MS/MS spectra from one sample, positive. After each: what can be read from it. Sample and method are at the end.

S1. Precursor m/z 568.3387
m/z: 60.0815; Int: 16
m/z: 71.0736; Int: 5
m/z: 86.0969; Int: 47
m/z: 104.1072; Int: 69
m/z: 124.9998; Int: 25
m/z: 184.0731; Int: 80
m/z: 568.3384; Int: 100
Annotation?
[M+H]+ of LPC 22:6, C30H50NO7P (rule-based lipid annotation). Elutes at 606 s.
Peaks:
  60.0815: C3H10N+
  86.0969: C5H12N+
  104.1072: C5H14NO+
  124.9998: C2H6O4P+
  184.0731: C5H15NO4P+
  568.3384: C30H51NO7P+ (precursor)

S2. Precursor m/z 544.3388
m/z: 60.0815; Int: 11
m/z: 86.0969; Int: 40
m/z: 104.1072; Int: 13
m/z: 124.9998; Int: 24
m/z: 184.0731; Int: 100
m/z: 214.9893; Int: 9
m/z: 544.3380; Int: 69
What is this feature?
Fragments are those of a lysophosphatidylcholine. Mass fits LPC 20:4, C28H50NO7P, as [M+H]+. Elutes at 607 s.
Peaks:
  60.0815: C3H10N+
  86.0969: C5H12N+
  104.1072: C5H14NO+
  124.9998: C2H6O4P+
  184.0731: C5H15NO4P+
  544.3380: C28H51NO7P+ (precursor)

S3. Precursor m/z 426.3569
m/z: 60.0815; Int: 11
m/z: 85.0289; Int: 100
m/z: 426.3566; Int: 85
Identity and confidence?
Ion formula C25H48NO4+; adduct and structure open. Likely class: Fatty Acyls. (p = 1.00). Elutes at 623 s.
Peaks:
  60.0815: C3H10N+
  85.0289: C4H5O2+
  426.3566: C25H48NO4+ (precursor)

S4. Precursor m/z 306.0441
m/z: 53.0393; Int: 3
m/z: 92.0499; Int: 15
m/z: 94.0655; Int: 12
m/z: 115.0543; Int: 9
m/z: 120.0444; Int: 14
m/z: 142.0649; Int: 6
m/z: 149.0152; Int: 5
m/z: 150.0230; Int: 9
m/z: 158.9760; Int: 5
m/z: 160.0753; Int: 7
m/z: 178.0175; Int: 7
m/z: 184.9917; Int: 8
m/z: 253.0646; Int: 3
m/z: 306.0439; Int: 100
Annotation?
C16H14Cl2NO+; most likely C16H13Cl2NO as [M+H]+. No structure assigned. (p = 0.98). Elutes at 626 s.
Peaks:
  53.0393: C4H5+
  92.0499: C6H6N+
  94.0655: C6H8N+
  115.0543: C9H7+
  120.0444: C7H6NO+
  142.0649: C10H8N+
  149.0152: C9H6Cl+
  150.0230: C9H7Cl+•
  158.9760: C7H5Cl2+
  160.0753: C10H10NO+
  178.0175: C10H7ClO+•
  184.9917: C9H7Cl2+
  306.0439: C16H14Cl2NO+ (precursor)

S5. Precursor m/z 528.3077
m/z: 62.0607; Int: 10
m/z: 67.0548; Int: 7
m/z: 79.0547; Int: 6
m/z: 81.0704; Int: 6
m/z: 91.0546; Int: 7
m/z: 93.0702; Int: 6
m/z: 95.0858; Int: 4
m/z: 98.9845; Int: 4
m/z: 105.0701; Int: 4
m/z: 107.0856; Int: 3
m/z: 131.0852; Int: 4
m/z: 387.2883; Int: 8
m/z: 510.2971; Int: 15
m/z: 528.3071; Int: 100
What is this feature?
Fragments are those of a lysophosphatidylethanolamine. Mass fits LPE 22:5, C27H46NO7P, as [M+H]+. Elutes at 628 s.
Peaks:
  62.0607: C2H8NO+
  67.0548: C5H7+
  79.0547: C6H7+
  81.0704: C6H9+
  91.0546: C7H7+
  93.0702: C7H9+
  95.0858: C7H11+
  98.9845: H4O4P+
  105.0701: C8H9+
  107.0856: C8H11+
  131.0852: C10H11+
  528.3071: C27H47NO7P+ (precursor)

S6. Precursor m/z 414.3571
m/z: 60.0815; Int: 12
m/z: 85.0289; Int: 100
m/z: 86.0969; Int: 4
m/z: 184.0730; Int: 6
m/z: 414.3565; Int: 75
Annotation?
Lipid: CAR 17:0 (C24H47NO4, [M+H]+). Elutes at 632 s.
Peaks:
  60.0815: C3H10N+
  85.0289: C4H5O2+
  86.0969: C5H12N+
  414.3565: C24H48NO4+ (precursor)

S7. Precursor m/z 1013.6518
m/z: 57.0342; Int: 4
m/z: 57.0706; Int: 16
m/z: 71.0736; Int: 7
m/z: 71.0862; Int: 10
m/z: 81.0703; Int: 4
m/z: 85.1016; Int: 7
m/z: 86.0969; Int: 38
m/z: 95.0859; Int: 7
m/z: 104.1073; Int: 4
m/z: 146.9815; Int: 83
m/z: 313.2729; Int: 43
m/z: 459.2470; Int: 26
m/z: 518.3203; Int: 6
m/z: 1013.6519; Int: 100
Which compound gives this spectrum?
Ion formula C48H100N2NaO14P2+; adduct and structure open. Likely class: Glycerophospholipids. (p = 0.96). Elutes at 633 s.
Peaks:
  57.0342: C3H5O+
  57.0706: C4H9+
  71.0862: C5H11+
  81.0703: C6H9+
  85.1016: C6H13+
  86.0969: C5H12N+
  95.0859: C7H11+
  104.1073: C5H14NO+
  146.9815: C2H5NaO4P+
  1013.6519: C48H100N2NaO14P2+ (precursor)

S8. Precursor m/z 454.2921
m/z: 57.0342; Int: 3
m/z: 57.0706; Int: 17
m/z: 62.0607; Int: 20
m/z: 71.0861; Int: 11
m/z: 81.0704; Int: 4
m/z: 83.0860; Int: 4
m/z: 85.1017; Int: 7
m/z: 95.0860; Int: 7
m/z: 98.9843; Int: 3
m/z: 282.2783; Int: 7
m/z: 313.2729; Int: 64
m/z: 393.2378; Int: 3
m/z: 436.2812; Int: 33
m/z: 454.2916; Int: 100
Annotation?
[M+H]+ of LPE 16:0, C21H44NO7P (rule-based lipid annotation). Elutes at 641 s.
Peaks:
  57.0342: C3H5O+
  57.0706: C4H9+
  62.0607: C2H8NO+
  71.0861: C5H11+
  81.0704: C6H9+
  83.0860: C6H11+
  85.1017: C6H13+
  95.0860: C7H11+
  98.9843: H4O4P+
  454.2916: C21H45NO7P+ (precursor)

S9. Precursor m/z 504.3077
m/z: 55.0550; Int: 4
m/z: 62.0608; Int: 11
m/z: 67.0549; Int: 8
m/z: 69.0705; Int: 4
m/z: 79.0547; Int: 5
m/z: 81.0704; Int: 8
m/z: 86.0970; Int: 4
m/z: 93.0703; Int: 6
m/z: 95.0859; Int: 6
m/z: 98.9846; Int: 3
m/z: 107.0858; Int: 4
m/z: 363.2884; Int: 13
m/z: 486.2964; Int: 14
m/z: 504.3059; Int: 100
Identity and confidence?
The ion is best explained as C25H47NO7P+. Elutes at 642 s.
Peaks:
  55.0550: C4H7+
  62.0608: C2H8NO+
  67.0549: C5H7+
  69.0705: C5H9+
  79.0547: C6H7+
  81.0704: C6H9+
  86.0970: C5H12N+
  93.0703: C7H9+
  95.0859: C7H11+
  98.9846: H4O4P+
  107.0858: C8H11+
  504.3059: C25H47NO7P+ (precursor)

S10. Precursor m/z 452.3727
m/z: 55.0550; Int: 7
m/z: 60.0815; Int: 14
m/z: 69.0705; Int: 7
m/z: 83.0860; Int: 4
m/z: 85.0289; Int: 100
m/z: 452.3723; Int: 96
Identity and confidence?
Ion formula C27H50NO4+; adduct and structure open. Likely class: Fatty Acyls. (p = 1.00). Elutes at 644 s.
Peaks:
  55.0550: C4H7+
  60.0815: C3H10N+
  69.0705: C5H9+
  83.0860: C6H11+
  85.0289: C4H5O2+
  452.3723: C27H50NO4+ (precursor)

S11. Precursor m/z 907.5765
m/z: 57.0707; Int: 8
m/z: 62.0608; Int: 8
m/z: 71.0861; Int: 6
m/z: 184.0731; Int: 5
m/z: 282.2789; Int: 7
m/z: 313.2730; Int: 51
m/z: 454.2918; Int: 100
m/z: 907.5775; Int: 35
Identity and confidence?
Ion formula C42H89N2O14P2+; adduct and structure open. Likely class: Glycerophospholipids. (p = 0.99). Elutes at 645 s.
Peaks:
  57.0707: C4H9+
  62.0608: C2H8NO+
  71.0861: C5H11+
  184.0731: C5H15NO4P+
  282.2789: C18H36NO+
  907.5775: C42H89N2O14P2+ (precursor)

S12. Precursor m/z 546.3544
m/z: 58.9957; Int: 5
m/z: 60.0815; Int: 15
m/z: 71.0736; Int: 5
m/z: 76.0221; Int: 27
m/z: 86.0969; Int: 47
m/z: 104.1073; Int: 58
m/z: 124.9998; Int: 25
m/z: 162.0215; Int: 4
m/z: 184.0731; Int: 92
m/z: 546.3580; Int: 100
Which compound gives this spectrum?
LPC 20:3, C28H52NO7P, [M+H]+; lysophosphatidylcholine by its class-specific fragments. Elutes at 645 s.
Peaks:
  60.0815: C3H10N+
  86.0969: C5H12N+
  104.1073: C5H14NO+
  124.9998: C2H6O4P+
  184.0731: C5H15NO4P+
  546.3580: C28H53NO7P+ (precursor)

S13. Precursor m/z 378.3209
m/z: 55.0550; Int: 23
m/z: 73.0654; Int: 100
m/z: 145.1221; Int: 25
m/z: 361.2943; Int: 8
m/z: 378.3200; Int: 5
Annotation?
Ion formula C20H44NO5+; adduct and structure open. (p = 0.98). Elutes at 646 s.
Candidates, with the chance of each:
  1,6,11,16,21-pentaoxacyclopentacosane, C1CCOCCCCOCCCCOCCCCOCCCCOC1 as [M+NH4]+ (0.49)
  4-[4-[4-[4-(4-aminobutoxy)butoxy]butoxy]butoxy]butan-1-ol, NCCCCOCCCCOCCCCOCCCCOCCCCO as [M+H]+ (0.06)
  not listed (0.45)
Peaks:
  55.0550: C4H7+
  73.0654: C4H9O+
  145.1221: C8H17O2+
  378.3200: C20H44NO5+ (precursor)

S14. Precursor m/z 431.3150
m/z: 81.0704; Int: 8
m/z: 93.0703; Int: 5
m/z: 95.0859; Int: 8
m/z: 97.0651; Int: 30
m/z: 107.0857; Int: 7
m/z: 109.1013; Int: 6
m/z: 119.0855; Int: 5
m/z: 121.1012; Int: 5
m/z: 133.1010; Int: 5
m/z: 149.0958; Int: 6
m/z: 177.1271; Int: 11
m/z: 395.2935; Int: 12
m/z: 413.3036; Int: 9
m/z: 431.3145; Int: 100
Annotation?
C27H42O4, seen as [M+H]+; assigned to CC(CCCC(C)C1CCC2C3C(O)CC4=CC(=O)CCC4(C)C3CCC12C)C(=O)O. Likely class: Steroids and steroid derivatives. (p = 0.94). Elutes at 647 s.
Candidates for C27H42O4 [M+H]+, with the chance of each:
  CC(CCCC(C)C1CCC2C3C(O)CC4=CC(=O)CCC4(C)C3CCC12C)C(=O)O (0.94)
  not listed (0.06)
Peaks:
  81.0704: C6H9+
  93.0703: C7H9+
  95.0859: C7H11+
  97.0651: C6H9O+
  107.0857: C8H11+
  109.1013: C8H13+
  119.0855: C9H11+
  121.1012: C9H13+
  133.1010: C10H13+
  149.0958: C10H13O+
  177.1271: C12H17O+
  431.3145: C27H43O4+ (precursor)

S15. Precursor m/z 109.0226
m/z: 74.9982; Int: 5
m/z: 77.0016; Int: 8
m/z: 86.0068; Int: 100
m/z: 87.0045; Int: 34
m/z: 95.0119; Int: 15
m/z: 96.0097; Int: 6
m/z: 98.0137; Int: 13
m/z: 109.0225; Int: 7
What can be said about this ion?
Not annotated. Elutes at 648 s.

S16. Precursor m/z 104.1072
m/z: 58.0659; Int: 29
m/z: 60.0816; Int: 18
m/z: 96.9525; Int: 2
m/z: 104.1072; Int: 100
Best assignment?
Ion formula C5H14NO+; adduct and structure open. Likely class: Organonitrogen compounds. Possibly formed in the source. (p = 1.00). Elutes at 652 s.
Peaks:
  58.0659: C3H8N+
  60.0816: C3H10N+
  104.1072: C5H14NO+ (precursor)

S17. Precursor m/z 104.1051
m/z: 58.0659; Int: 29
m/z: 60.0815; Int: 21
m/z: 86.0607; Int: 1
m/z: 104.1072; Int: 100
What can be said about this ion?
Ion formula C5H14NO+; adduct and structure open. (p = 0.92). Elutes at 652 s.
Peaks:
  58.0659: C3H8N+
  60.0815: C3H10N+
  104.1072: C5H14NO+ (precursor)

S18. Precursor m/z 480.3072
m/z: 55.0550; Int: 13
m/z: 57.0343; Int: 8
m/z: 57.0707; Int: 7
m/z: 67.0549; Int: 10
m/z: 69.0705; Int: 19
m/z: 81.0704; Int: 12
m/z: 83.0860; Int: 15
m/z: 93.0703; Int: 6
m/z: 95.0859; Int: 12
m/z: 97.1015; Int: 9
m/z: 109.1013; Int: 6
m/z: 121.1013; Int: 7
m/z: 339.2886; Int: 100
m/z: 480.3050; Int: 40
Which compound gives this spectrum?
LPE 18:1, C23H46NO7P, [M+H]+; lysophosphatidylethanolamine by its class-specific fragments. Elutes at 654 s.
Peaks:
  55.0550: C4H7+
  57.0343: C3H5O+
  57.0707: C4H9+
  67.0549: C5H7+
  69.0705: C5H9+
  81.0704: C6H9+
  83.0860: C6H11+
  93.0703: C7H9+
  95.0859: C7H11+
  97.1015: C7H13+
  109.1013: C8H13+
  121.1013: C9H13+
  480.3050: C23H47NO7P+ (precursor)

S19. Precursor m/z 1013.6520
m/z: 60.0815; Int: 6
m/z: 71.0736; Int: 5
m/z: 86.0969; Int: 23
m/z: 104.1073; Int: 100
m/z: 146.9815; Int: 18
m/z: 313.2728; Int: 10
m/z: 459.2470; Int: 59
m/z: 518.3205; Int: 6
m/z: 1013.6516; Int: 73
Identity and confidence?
Ion formula C48H100N2NaO14P2+; adduct and structure open. Likely class: Glycerophospholipids. (p = 0.99). Elutes at 656 s.
Peaks:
  60.0815: C3H10N+
  86.0969: C5H12N+
  104.1073: C5H14NO+
  146.9815: C2H5NaO4P+
  1013.6516: C48H100N2NaO14P2+ (precursor)

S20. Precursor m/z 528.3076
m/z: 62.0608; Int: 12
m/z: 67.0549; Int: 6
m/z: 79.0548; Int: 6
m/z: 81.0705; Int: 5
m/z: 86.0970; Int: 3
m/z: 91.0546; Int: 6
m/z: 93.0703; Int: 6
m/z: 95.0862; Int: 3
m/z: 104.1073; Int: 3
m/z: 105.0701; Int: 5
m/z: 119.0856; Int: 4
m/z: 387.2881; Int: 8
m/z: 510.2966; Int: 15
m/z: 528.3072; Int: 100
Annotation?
[M+H]+ of LPE 22:5, C27H46NO7P (rule-based lipid annotation). Double-bond position and branching are not determined. Elutes at 658 s.
Peaks:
  62.0608: C2H8NO+
  67.0549: C5H7+
  79.0548: C6H7+
  81.0705: C6H9+
  91.0546: C7H7+
  93.0703: C7H9+
  95.0862: C7H11+
  105.0701: C8H9+
  119.0856: C9H11+
  528.3072: C27H47NO7P+ (precursor)

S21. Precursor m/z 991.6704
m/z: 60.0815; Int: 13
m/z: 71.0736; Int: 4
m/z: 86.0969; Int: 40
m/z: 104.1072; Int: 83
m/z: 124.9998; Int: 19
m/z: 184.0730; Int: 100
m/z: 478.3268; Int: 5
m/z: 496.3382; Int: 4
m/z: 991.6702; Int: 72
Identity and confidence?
Ion formula C48H101N2O14P2+; adduct and structure open. Likely class: Glycerophospholipids. (p = 0.98). Elutes at 665 s.
Peaks:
  60.0815: C3H10N+
  86.0969: C5H12N+
  104.1072: C5H14NO+
  124.9998: C2H6O4P+
  184.0730: C5H15NO4P+
  991.6702: C48H101N2O14P2+ (precursor)

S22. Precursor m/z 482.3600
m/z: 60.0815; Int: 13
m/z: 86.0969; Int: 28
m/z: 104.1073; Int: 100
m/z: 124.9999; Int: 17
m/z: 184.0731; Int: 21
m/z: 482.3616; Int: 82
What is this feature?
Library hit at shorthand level: LPC O-16:0 | C24H52NO6P | [M+H]+. Belongs to ether lysophosphatidylcholine. Elutes at 674 s.
Peaks:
  60.0815: C3H10N+
  86.0969: C5H12N+
  104.1073: C5H14NO+
  124.9999: C2H6O4P+
  184.0731: C5H15NO4P+
  482.3616: C24H53NO6P+ (precursor)

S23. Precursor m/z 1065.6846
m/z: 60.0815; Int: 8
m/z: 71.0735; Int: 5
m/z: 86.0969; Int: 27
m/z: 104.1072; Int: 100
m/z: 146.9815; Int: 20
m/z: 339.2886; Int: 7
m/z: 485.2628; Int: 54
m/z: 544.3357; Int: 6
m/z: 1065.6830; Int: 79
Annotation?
Ion formula C52H104N2NaO14P2+; adduct and structure open. Likely class: Glycerophospholipids. (p = 0.99). Elutes at 676 s.
Peaks:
  60.0815: C3H10N+
  86.0969: C5H12N+
  104.1072: C5H14NO+
  146.9815: C2H5NaO4P+
  339.2886: C19H40NaO3+
  1065.6830: C52H104N2NaO14P2+ (precursor)

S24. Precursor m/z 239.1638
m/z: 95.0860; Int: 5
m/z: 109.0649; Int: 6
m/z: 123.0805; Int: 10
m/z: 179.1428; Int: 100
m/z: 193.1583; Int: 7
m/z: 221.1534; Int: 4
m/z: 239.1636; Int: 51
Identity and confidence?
C14H23O3+; most likely C14H22O3 as [M+H]+. No structure assigned. (p = 0.99). Elutes at 678 s.
Candidates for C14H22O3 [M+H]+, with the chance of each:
  3,4-Dimethyl-5-pentyl-2-furanpropanoic acid, CCCCCc1oc(CCC(=O)O)c(C)c1C (0.30)
  2-(4-ethyl-2-oxo-3-pentylcyclopent-3-en-1-yl)acetic acid, CCCCCC1=C(CC)CC(CC(=O)O)C1=O (0.05)
  not listed (0.65)
Peaks:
  95.0860: C7H11+
  109.0649: C7H9O+
  123.0805: C8H11O+
  179.1428: C12H19O+
  193.1583: C13H21O+
  221.1534: C14H21O2+
  239.1636: C14H23O3+ (precursor)

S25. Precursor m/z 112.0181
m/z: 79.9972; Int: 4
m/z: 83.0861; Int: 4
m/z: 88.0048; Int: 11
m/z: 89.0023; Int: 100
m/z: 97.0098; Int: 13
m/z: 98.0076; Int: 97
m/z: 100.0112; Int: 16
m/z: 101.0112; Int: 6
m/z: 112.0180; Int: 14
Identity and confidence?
Not annotated. Elutes at 681 s.

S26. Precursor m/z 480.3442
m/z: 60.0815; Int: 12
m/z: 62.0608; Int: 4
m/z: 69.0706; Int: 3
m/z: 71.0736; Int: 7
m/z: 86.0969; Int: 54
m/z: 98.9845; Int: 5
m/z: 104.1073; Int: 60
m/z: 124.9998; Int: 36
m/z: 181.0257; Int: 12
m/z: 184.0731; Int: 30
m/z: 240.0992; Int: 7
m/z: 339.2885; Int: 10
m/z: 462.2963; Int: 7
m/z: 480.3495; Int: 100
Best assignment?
C24H50NO6P, seen as [M+H]+: LPC O-16:1. (ether lysophosphatidylcholine). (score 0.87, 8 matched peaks). Elutes at 681 s.
Peaks:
  60.0815: C3H10N+
  69.0706: C5H9+
  86.0969: C5H12N+
  104.1073: C5H14NO+
  124.9998: C2H6O4P+
  181.0257: C5H10O5P+
  184.0731: C5H15NO4P+
  240.0992: C8H19NO5P+
  480.3495: C24H51NO6P+ (precursor)

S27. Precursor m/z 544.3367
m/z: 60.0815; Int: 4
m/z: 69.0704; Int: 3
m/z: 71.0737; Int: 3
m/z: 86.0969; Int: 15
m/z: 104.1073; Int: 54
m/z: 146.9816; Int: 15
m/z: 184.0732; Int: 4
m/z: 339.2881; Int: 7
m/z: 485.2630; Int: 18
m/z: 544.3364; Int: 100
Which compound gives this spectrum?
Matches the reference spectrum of LPC 18:1: C26H52NO7P, ion [M+Na]+. (lysophosphatidylcholine). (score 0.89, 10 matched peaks). Elutes at 684 s.
Peaks:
  86.0969: C5H12N+
  104.1073: C5H14NO+
  146.9816: C2H5NaO4P+
  339.2881: C19H40NaO3+
  544.3364: C26H52NNaO7P+ (precursor)

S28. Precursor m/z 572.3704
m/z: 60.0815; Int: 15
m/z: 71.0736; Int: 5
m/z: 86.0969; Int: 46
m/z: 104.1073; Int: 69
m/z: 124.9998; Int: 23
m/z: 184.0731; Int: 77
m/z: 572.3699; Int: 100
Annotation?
Lipid: LPC 22:4 (C30H54NO7P, [M+H]+). Elutes at 688 s.
Peaks:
  60.0815: C3H10N+
  86.0969: C5H12N+
  104.1073: C5H14NO+
  124.9998: C2H6O4P+
  184.0731: C5H15NO4P+
  572.3699: C30H55NO7P+ (precursor)

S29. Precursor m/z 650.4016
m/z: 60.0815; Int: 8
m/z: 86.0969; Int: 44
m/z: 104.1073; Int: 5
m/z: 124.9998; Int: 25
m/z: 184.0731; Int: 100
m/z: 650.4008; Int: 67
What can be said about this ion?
[M]+ of PC 24:2;O2, C32H61NO10P. (p = 0.95). Elutes at 690 s.
Peaks:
  60.0815: C3H10N+
  86.0969: C5H12N+
  104.1073: C5H14NO+
  124.9998: C2H6O4P+
  184.0731: C5H15NO4P+
  650.4008: C32H61NO10P+ (precursor)

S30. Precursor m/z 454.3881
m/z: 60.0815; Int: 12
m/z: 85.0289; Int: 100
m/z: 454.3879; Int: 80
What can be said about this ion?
Ion formula C27H52NO4+; adduct and structure open. Likely class: Fatty Acyls. (p = 1.00). Elutes at 695 s.
Peaks:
  60.0815: C3H10N+
  85.0289: C4H5O2+
  454.3879: C27H52NO4+ (precursor)

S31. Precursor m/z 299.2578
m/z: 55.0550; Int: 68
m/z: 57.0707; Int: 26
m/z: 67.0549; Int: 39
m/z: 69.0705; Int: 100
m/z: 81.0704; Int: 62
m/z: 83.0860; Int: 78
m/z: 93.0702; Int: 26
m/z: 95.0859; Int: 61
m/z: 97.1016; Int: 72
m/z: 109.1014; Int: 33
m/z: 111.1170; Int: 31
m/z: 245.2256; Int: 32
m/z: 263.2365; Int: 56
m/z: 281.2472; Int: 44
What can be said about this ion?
Ion formula C18H35O3+; adduct and structure open. (p = 1.00). Elutes at 702 s.
Peaks:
  55.0550: C4H7+
  57.0707: C4H9+
  67.0549: C5H7+
  69.0705: C5H9+
  81.0704: C6H9+
  83.0860: C6H11+
  93.0702: C7H9+
  95.0859: C7H11+
  97.1016: C7H13+
  109.1014: C8H13+
  111.1170: C8H15+
  281.2472: C18H33O2+

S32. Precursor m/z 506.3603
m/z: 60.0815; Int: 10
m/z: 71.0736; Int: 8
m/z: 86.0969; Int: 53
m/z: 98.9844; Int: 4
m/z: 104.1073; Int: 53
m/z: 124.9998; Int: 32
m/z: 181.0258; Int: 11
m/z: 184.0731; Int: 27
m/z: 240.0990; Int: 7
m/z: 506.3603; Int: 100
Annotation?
C26H53NO6P+; most likely C26H52NO6P as [M+H]+. No structure assigned. Likely class: Glycerophospholipids. (p = 0.94). Elutes at 708 s.
Peaks:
  60.0815: C3H10N+
  86.0969: C5H12N+
  98.9844: H4O4P+
  104.1073: C5H14NO+
  124.9998: C2H6O4P+
  181.0258: C5H10O5P+
  184.0731: C5H15NO4P+
  506.3603: C26H53NO6P+ (precursor)

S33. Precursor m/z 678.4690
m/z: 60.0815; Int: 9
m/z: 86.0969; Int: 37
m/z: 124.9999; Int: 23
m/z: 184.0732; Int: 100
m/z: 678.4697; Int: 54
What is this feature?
Ion formula C35H69NO9P+; adduct and structure open. Likely class: Glycerophospholipids. (p = 0.98). Elutes at 720 s.
Peaks:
  60.0815: C3H10N+
  86.0969: C5H12N+
  124.9999: C2H6O4P+
  184.0732: C5H15NO4P+
  678.4697: C35H69NO9P+ (precursor)

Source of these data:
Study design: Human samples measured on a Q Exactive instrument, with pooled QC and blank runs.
Method: Q Exactive
Run type: pooled QC
Data set: data grenoble-08-06-2020-blabla
Repository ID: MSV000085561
